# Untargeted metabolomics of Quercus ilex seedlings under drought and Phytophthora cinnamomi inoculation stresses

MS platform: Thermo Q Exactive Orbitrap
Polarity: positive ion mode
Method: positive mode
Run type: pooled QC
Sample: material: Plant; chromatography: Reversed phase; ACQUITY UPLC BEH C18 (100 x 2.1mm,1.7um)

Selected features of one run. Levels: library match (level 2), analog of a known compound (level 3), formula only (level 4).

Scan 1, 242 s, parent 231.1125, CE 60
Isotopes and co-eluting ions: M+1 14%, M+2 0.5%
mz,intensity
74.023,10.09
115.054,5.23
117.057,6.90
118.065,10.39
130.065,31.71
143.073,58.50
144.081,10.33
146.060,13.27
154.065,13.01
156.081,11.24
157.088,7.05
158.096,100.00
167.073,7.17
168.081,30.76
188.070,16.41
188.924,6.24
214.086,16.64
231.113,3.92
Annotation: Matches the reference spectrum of Tetrahydroharman-3-carboxylic acid. Formula C13H14N2O2, ion [M+H]+, structure C(=O)(O)C1Cc2c([nH]c3ccccc23)C(C)N1. Stereochemistry is not determined. Compound class: Harmala alkaloids.
Fragment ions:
74.023 C2H4NO2+
115.054 C9H7+
118.065 C8H8N+
130.065 C9H8N+ indolylmethyl (quinolinium)
143.073 C10H9N+•
144.081 C10H10N+
146.060 C9H8NO+
154.065 C11H8N+
156.081 C11H10N+
158.096 C11H12N+
168.081 C12H10N+
188.070 C11H10NO2+
214.086 C13H12NO2+
231.113 precursor

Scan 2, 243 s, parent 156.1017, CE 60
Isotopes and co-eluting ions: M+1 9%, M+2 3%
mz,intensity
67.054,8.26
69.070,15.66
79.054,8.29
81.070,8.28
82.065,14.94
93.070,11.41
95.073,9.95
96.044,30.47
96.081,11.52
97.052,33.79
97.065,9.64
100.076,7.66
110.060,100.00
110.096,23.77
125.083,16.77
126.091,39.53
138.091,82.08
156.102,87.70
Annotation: Ion C8H14NO2+, likely [M+H]+ of C8H13NO2; structure open.
Fragment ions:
67.054 C5H7+
69.070 C5H9+
79.054 C6H7+
81.070 C6H9+
82.065 C5H8N+
93.070 C7H9+
96.044 C5H6NO+
96.081 C6H10N+
97.065 C6H9O+
100.076 C5H10NO+
110.060 C6H8NO+
110.096 C7H12N+
126.091 C7H12NO+
138.091 C8H12NO+
156.102 precursor

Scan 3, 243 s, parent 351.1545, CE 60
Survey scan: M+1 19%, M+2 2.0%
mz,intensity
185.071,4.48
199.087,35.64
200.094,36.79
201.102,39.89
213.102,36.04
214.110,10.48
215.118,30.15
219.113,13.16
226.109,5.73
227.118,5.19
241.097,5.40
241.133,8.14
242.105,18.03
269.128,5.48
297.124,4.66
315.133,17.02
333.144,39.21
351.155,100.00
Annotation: Ion C17H23N2O6+, likely [M+H]+ of C17H22N2O6; structure open.
Fragment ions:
185.071 C11H9N2O+
199.087 C12H11N2O+
200.094 C12H12N2O+•
201.102 C12H13N2O+
213.102 C13H13N2O+
214.110 C13H14N2O+•
215.118 C13H15N2O+
219.113 C12H15N2O2+
226.109 C14H14N2O+•
227.118 C14H15N2O+
241.097 C14H13N2O2+
241.133 C15H17N2O+
242.105 C14H14N2O2+•
269.128 C16H17N2O2+
297.124 C17H17N2O3+
315.133 C17H19N2O4+
333.144 C17H21N2O5+
351.155 precursor

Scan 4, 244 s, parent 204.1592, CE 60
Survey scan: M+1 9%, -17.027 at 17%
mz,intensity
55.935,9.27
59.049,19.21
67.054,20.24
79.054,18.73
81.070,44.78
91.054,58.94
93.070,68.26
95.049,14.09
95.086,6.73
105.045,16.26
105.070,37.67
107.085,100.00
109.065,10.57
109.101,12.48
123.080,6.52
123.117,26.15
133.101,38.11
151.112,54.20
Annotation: Ion C10H22NO3+, likely [M+NH4]+ of C10H18O3; structure open. Likely class: Prenol lipids.
Fragment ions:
59.049 C3H7O+
67.054 C5H7+
79.054 C6H7+
81.070 C6H9+
91.054 C7H7+
93.070 C7H9+
95.049 C6H7O+
95.086 C7H11+
105.070 C8H9+
107.085 C8H11+
109.065 C7H9O+
109.101 C8H13+
123.080 C8H11O+
123.117 C9H15+
133.101 C10H13+
151.112 C10H15O+

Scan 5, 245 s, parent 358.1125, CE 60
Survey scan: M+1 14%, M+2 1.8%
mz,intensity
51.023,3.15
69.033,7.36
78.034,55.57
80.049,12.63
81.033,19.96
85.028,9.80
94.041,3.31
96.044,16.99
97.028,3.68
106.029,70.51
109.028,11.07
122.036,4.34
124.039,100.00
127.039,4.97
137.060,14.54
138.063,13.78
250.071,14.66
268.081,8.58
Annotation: Ion formula C15H20NO9+; adduct and structure open.
Fragment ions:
69.033 C4H5O+
78.034 C5H4N+
80.049 C5H6N+
81.033 C5H5O+
85.028 C4H5O2+
96.044 C5H6NO+
106.029 C6H4NO+
109.028 C6H5O2+
124.039 C6H6NO2+
127.039 C6H7O3+
137.060 C8H9O2+
250.071 C12H12NO5+
268.081 C12H14NO6+

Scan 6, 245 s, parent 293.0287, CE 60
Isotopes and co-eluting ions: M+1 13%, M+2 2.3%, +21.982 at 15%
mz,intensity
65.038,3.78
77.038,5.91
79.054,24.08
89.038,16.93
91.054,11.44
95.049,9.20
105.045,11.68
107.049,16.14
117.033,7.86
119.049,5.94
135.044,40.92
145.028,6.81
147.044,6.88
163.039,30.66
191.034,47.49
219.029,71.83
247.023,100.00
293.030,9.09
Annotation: Ion C13H9O8+, likely [M+H]+ of C13H8O8; structure open.
Fragment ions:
77.038 C6H5+
89.038 C7H5+
117.033 C8H5O+
145.028 C9H5O2+
147.044 C9H7O2+
163.039 C9H7O3+
191.034 C10H7O4+
219.029 C11H7O5+
247.023 C12H7O6+
293.030 precursor
Structure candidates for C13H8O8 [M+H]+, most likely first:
24% O=C(O)Cc1c2c3c(cc(O)c(O)c3oc1=O)C(=O)OC2
12% Brevifolincarboxylic acid, O=C1CC(C(=O)O)c2c1oc(=O)c1cc(O)c(O)c(O)c21
4% O=C1CC(C(=O)O)c2oc3c(O)c(O)c(O)cc3c(=O)c21
60% not listed

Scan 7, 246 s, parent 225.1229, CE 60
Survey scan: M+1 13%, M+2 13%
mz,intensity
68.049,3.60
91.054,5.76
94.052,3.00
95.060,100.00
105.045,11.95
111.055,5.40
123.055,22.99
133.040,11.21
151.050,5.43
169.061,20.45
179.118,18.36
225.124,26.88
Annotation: Ion C11H17N2O3+, likely [M+H]+ of C11H16N2O3; structure open.
Fragment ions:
91.054 C7H7+
95.060 C5H7N2+
105.045 C6H5N2+
111.055 C5H7N2O+
123.055 C6H7N2O+
151.050 C7H7N2O2+
169.061 C7H9N2O3+
179.118 C10H15N2O+
225.124 precursor

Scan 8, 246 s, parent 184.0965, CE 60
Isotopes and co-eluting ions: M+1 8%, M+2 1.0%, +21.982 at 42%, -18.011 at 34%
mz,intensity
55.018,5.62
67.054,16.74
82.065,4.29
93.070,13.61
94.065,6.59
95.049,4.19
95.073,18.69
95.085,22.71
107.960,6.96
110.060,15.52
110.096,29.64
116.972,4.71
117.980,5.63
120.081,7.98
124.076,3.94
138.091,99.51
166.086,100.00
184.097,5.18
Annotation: Level 3: related to the [M+H]+ ion of Terrein, CCCC1CC(=O)C(=O)C1=O, with +CH3N (+29.0265 Da). So [M+H]+ of C9H13NO3. The scaffold is a hypothesis.
Fragment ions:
93.070 C7H9+
95.049 C6H7O+
110.096 C7H12N+
120.081 C8H10N+
124.076 C7H10NO+
138.091 C8H12NO+
166.086 C9H12NO2+
184.097 precursor

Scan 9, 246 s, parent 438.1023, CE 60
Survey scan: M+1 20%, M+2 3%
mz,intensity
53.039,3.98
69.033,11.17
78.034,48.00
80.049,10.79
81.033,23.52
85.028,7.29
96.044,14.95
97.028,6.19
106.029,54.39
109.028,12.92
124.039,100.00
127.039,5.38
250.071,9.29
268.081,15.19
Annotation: Ion formula C19H20NO11+; adduct and structure open.
Fragment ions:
69.033 C4H5O+
78.034 C5H4N+
80.049 C5H6N+
81.033 C5H5O+
85.028 C4H5O2+
96.044 C5H6NO+
97.028 C5H5O2+
106.029 C6H4NO+
109.028 C6H5O2+
124.039 C6H6NO2+
127.039 C6H7O3+
250.071 C12H12NO5+
268.081 C12H14NO6+

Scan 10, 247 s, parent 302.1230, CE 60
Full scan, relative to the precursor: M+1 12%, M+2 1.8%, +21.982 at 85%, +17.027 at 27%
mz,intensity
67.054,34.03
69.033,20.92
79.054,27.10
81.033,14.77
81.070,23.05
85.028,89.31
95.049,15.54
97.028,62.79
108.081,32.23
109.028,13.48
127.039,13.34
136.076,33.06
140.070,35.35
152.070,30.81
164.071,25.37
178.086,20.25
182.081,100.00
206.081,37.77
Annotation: Ion formula C13H20NO7+; adduct and structure open.
Fragment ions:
67.054 C5H7+
69.033 C4H5O+
79.054 C6H7+
81.033 C5H5O+
81.070 C6H9+
85.028 C4H5O2+
95.049 C6H7O+
97.028 C5H5O2+
108.081 C7H10N+
109.028 C6H5O2+
127.039 C6H7O3+
136.076 C8H10NO+
140.070 C7H10NO2+
152.070 C8H10NO2+
164.071 C9H10NO2+
178.086 C10H12NO2+
182.081 C9H12NO3+
206.081 C11H12NO3+

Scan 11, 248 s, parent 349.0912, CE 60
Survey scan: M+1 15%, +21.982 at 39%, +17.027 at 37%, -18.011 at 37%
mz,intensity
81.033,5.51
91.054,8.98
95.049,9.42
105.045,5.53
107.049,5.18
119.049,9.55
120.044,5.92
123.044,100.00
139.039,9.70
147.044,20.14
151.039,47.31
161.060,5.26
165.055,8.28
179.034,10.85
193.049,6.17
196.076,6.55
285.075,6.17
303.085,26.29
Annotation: Ion C17H17O8+, likely [M+H]+ of C17H16O8; structure open. Likely class: Flavonoids.
Fragment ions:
81.033 C5H5O+
91.054 C7H7+
95.049 C6H7O+
107.049 C7H7O+
119.049 C8H7O+
123.044 C7H7O2+
139.039 C7H7O3+
147.044 C9H7O2+
151.039 C8H7O3+
161.060 C10H9O2+
165.055 C9H9O3+
179.034 C9H7O4+
193.049 C10H9O4+
285.075 C16H13O5+
303.085 C16H15O6+
Structure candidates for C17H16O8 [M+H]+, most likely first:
35% O=C(O)Cc1c(O)cc(O)c2c1OC(c1ccc(O)c(O)c1)C(O)C2
8% O=C(O)Cc1c(O)cc2c(c1O)CC(O)C(c1ccc(O)c(O)c1)O2
57% not listed

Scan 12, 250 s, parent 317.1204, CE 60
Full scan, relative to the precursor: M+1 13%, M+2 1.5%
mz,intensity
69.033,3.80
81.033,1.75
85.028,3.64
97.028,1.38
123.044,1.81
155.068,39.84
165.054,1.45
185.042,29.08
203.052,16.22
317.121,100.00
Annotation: Ion C12H22NaO8+, likely [M+Na]+ of C12H22O8; structure open.
Fragment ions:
69.033 C4H5O+
81.033 C5H5O+
85.028 C4H5O2+
123.044 C7H7O2+
155.068 C6H12NaO3+
185.042 C6H10NaO5+
203.052 C6H12NaO6+
317.121 precursor

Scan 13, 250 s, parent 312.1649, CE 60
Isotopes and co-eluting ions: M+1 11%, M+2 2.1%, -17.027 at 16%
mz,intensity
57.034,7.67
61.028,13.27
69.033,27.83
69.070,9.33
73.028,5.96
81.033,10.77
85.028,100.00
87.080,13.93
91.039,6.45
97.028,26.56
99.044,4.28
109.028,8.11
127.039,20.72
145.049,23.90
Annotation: Ion C12H26NO8+, likely [M+NH4]+ of C12H22O8; structure open.
Fragment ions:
57.034 C3H5O+
61.028 C2H5O2+
69.033 C4H5O+
69.070 C5H9+
73.028 C3H5O2+
81.033 C5H5O+
85.028 C4H5O2+
87.080 C5H11O+
91.039 C3H7O3+
97.028 C5H5O2+
99.044 C5H7O2+
109.028 C6H5O2+
127.039 C6H7O3+
145.049 C6H9O4+

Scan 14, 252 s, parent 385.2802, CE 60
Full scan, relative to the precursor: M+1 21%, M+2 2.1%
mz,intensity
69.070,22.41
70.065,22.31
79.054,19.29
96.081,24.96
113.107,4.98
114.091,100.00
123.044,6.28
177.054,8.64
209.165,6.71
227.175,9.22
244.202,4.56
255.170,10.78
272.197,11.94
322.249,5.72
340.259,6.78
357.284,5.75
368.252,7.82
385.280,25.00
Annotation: Ion C19H37N4O4+, likely [M+H]+ of C19H36N4O4; structure open.
Fragment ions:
69.070 C5H9+
70.065 C4H8N+
79.054 C6H7+
96.081 C6H10N+
113.107 C6H13N2+
114.091 C6H12NO+
123.044 C7H7O2+
177.054 C10H9O3+
209.165 C12H21N2O+
227.175 C12H23N2O2+
244.202 C12H26N3O2+
255.170 C13H23N2O3+
272.197 C13H26N3O3+
322.249 C18H32N3O2+
340.259 C18H34N3O3+
385.280 precursor

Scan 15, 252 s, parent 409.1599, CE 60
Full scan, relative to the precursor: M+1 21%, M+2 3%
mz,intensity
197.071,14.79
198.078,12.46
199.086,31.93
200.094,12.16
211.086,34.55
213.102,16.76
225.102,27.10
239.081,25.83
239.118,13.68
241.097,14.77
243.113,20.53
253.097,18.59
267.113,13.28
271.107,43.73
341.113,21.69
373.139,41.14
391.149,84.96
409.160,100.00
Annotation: Ion C19H25N2O8+, likely [M+H]+ of C19H24N2O8; structure open.
Fragment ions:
197.071 C12H9N2O+
198.078 C12H10N2O+•
199.086 C12H11N2O+
200.094 C12H12N2O+•
211.086 C13H11N2O+
213.102 C13H13N2O+
225.102 C14H13N2O+
239.118 C15H15N2O+
241.097 C14H13N2O2+
243.113 C14H15N2O2+
267.113 C16H15N2O2+
271.107 C15H15N2O3+
341.113 C18H17N2O5+
373.139 C19H21N2O6+
391.149 C19H23N2O7+
409.160 precursor

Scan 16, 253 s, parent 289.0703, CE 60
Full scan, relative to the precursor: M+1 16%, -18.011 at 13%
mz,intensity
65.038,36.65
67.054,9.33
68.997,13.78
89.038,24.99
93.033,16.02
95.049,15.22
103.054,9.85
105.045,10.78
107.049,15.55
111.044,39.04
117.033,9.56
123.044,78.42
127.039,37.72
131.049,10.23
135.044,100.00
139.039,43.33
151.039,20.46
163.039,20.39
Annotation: Ion C15H13O6+, likely [M+H]+ of C15H12O6; structure open.
Fragment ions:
65.038 C5H5+
67.054 C5H7+
68.997 C3HO2+
89.038 C7H5+
93.033 C6H5O+
95.049 C6H7O+
103.054 C8H7+
107.049 C7H7O+
111.044 C6H7O2+
117.033 C8H5O+
123.044 C7H7O2+
127.039 C6H7O3+
131.049 C9H7O+
135.044 C8H7O2+
139.039 C7H7O3+
151.039 C8H7O3+
163.039 C9H7O3+
Structure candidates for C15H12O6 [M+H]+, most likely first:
11% 2-(3,4-dihydroxyphenyl)-2H-chromene-3,5,7-triol, OC1=Cc2c(O)cc(O)cc2OC1c1ccc(O)c(O)c1
3% O=C1Oc2cc(O)cc(O)c2CC1c1ccc(O)cc1O
3% 2-(2,6-dihydroxyphenyl)-5,7-dihydroxy-4H-chromen-3-one, O=C1Cc2c(O)cc(O)cc2OC1c1c(O)cccc1O
83% not listed

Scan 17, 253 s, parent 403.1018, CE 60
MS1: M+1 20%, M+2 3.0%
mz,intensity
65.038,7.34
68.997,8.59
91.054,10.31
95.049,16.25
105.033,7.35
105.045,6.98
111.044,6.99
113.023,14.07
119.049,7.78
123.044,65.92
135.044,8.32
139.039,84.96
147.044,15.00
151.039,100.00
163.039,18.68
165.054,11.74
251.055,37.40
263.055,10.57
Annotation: Ion C20H19O9+, likely [M+H]+ of C20H18O9; structure open.
Fragment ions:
65.038 C5H5+
68.997 C3HO2+
91.054 C7H7+
95.049 C6H7O+
105.033 C7H5O+
111.044 C6H7O2+
113.023 C5H5O3+
119.049 C8H7O+
123.044 C7H7O2+
135.044 C8H7O2+
139.039 C7H7O3+
147.044 C9H7O2+
151.039 C8H7O3+
163.039 C9H7O3+
165.054 C9H9O3+
251.055 C12H11O6+
263.055 C13H11O6+
Structure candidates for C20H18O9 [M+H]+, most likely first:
14% O=C1COC(Cc2c(O)cc(O)c3c2OC(c2ccc(O)c(O)c2)C(O)C3)=C1O
10% O=C1COC(Cc2c(O)cc3c(c2O)CC(O)C(c2ccc(O)c(O)c2)O3)=C1O
76% not listed

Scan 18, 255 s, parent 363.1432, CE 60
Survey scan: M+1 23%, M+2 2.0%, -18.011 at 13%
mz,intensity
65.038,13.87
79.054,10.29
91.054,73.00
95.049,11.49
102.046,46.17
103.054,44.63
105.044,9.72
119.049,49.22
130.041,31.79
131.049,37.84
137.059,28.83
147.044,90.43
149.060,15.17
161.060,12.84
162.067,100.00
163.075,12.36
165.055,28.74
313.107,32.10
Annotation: Ion formula C19H23O7+; adduct and structure open.
Fragment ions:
65.038 C5H5+
79.054 C6H7+
91.054 C7H7+
95.049 C6H7O+
102.046 C8H6+•
103.054 C8H7+
119.049 C8H7O+
130.041 C9H6O+•
131.049 C9H7O+
137.059 C8H9O2+
147.044 C9H7O2+
149.060 C9H9O2+
161.060 C10H9O2+
162.067 C10H10O2+•
163.075 C10H11O2+
165.055 C9H9O3+
313.107 C18H17O5+

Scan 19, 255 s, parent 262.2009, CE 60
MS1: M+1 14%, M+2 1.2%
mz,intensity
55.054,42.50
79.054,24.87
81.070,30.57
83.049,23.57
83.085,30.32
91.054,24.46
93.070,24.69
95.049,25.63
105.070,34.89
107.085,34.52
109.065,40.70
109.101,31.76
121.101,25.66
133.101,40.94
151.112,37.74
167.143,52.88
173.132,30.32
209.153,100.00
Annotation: Ion formula C13H28NO4+; adduct and structure open.
Fragment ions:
55.054 C4H7+
79.054 C6H7+
81.070 C6H9+
83.049 C5H7O+
83.085 C6H11+
91.054 C7H7+
93.070 C7H9+
95.049 C6H7O+
105.070 C8H9+
107.085 C8H11+
109.065 C7H9O+
109.101 C8H13+
121.101 C9H13+
133.101 C10H13+
151.112 C10H15O+
167.143 C11H19O+
173.132 C13H17+
209.153 C13H21O2+

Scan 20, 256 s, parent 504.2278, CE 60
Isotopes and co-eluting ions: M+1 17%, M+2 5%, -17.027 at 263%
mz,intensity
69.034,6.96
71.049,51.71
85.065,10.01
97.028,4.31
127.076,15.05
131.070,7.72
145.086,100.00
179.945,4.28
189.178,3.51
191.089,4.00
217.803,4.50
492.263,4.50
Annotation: Ion C19H38NO14+, likely [M+NH4]+ of C19H34O14; structure open.
Fragment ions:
69.034 C4H5O+
71.049 C4H7O+
85.065 C5H9O+
97.028 C5H5O2+
127.076 C7H11O2+
131.070 C6H11O3+
145.086 C7H13O3+

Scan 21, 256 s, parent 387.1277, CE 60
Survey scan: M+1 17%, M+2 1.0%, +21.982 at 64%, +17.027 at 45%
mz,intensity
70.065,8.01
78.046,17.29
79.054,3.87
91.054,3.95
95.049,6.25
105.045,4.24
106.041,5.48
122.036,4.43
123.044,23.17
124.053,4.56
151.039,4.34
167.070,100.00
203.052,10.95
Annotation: Ion formula C17H23O10+; adduct and structure open.
Fragment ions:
78.046 C6H6+•
95.049 C6H7O+
123.044 C7H7O2+
151.039 C8H7O3+
167.070 C9H11O3+

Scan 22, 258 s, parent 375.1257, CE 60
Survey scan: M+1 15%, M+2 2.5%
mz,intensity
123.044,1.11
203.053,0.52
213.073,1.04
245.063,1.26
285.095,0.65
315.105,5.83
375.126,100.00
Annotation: Ion C14H24NaO10+, likely [M+Na]+ of C14H24O10; structure open.
Fragment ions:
123.044 C7H7O2+
203.053 C6H12NaO6+
213.073 C8H14NaO5+
245.063 C8H14NaO7+
315.105 C12H20NaO8+
375.126 precursor

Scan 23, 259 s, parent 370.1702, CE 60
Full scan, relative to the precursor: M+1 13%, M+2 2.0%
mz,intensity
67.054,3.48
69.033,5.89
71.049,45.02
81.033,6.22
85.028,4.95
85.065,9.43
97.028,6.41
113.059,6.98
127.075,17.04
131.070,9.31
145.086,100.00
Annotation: Ion C14H28NO10+, likely [M+NH4]+ of C14H24O10; structure open. Likely class: Fatty Acyls.
Fragment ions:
69.033 C4H5O+
71.049 C4H7O+
81.033 C5H5O+
85.028 C4H5O2+
85.065 C5H9O+
97.028 C5H5O2+
113.059 C6H9O2+
127.075 C7H11O2+
131.070 C6H11O3+
145.086 C7H13O3+

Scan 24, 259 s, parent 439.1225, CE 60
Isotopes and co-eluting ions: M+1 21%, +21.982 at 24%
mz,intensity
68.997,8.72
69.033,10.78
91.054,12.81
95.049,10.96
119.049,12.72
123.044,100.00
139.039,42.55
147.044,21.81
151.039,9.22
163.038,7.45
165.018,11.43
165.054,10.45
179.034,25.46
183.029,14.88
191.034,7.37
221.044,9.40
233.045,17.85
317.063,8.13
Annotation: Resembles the [M+H]+ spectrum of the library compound (OCC1OC(Oc2cc(O)c3c(c2)OC(c2ccc(O)c(O)c2)C(O)C3)C(O)C1O, m/z 423.1286); the precursor differs by +O. Ion C20H23O11+, neutral C20H22O11. Treat the relationship as a lead only.
Fragment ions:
68.997 C3HO2+
69.033 C4H5O+
91.054 C7H7+
95.049 C6H7O+
119.049 C8H7O+
123.044 C7H7O2+
139.039 C7H7O3+
147.044 C9H7O2+
151.039 C8H7O3+
163.038 C9H7O3+
165.054 C9H9O3+
179.034 C9H7O4+
191.034 C10H7O4+

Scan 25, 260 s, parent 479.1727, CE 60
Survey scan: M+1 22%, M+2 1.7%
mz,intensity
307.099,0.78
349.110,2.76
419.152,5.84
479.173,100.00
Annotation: Ion C18H32NaO13+, likely [M+Na]+ of C18H32O13; structure open. Likely class: Organooxygen compounds.
Fragment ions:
307.099 C10H20NaO9+
349.110 C12H22NaO10+
419.152 C16H28NaO11+
479.173 precursor

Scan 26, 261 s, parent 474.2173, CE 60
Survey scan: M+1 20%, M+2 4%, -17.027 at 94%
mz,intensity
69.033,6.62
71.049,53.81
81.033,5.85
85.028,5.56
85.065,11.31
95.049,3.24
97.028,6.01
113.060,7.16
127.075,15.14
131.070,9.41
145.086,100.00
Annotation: Ion C18H36NO13+, likely [M+NH4]+ of C18H32O13; structure open. Likely class: Fatty Acyls.
Fragment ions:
69.033 C4H5O+
71.049 C4H7O+
81.033 C5H5O+
85.028 C4H5O2+
85.065 C5H9O+
97.028 C5H5O2+
113.060 C6H9O2+
127.075 C7H11O2+
131.070 C6H11O3+
145.086 C7H13O3+

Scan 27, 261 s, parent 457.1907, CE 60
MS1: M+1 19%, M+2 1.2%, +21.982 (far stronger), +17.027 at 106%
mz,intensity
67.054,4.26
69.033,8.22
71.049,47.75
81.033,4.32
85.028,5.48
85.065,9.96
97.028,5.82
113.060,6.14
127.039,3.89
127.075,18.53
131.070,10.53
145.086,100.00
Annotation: Ion C18H33O13+, likely [M+H]+ of C18H32O13; structure open. Likely class: Fatty Acyls.
Fragment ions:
67.054 C5H7+
69.033 C4H5O+
71.049 C4H7O+
81.033 C5H5O+
85.028 C4H5O2+
85.065 C5H9O+
97.028 C5H5O2+
113.060 C6H9O2+
127.075 C7H11O2+
131.070 C6H11O3+
145.086 C7H13O3+

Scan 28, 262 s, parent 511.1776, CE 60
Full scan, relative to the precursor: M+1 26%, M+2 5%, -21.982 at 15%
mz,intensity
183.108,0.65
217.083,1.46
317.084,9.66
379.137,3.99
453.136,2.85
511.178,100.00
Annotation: Ion C22H32NaO12+, likely [M+Na]+ of C22H32O12; structure open. Likely class: Organooxygen compounds.
Fragment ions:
217.083 C11H14NaO3+
317.084 C11H18NaO9+
379.137 C17H24NaO8+
453.136 C19H26NaO11+
511.178 precursor

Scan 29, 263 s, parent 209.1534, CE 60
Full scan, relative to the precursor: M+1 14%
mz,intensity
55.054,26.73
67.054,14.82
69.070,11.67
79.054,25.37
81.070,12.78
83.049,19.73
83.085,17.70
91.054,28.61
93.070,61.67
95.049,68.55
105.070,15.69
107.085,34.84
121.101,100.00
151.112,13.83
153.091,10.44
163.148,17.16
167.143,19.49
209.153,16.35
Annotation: Ion formula C13H21O2+; adduct and structure open.
Fragment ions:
55.054 C4H7+
67.054 C5H7+
69.070 C5H9+
79.054 C6H7+
81.070 C6H9+
83.049 C5H7O+
83.085 C6H11+
91.054 C7H7+
93.070 C7H9+
95.049 C6H7O+
105.070 C8H9+
107.085 C8H11+
121.101 C9H13+
151.112 C10H15O+
153.091 C9H13O2+
163.148 C12H19+
167.143 C11H19O+
209.153 precursor
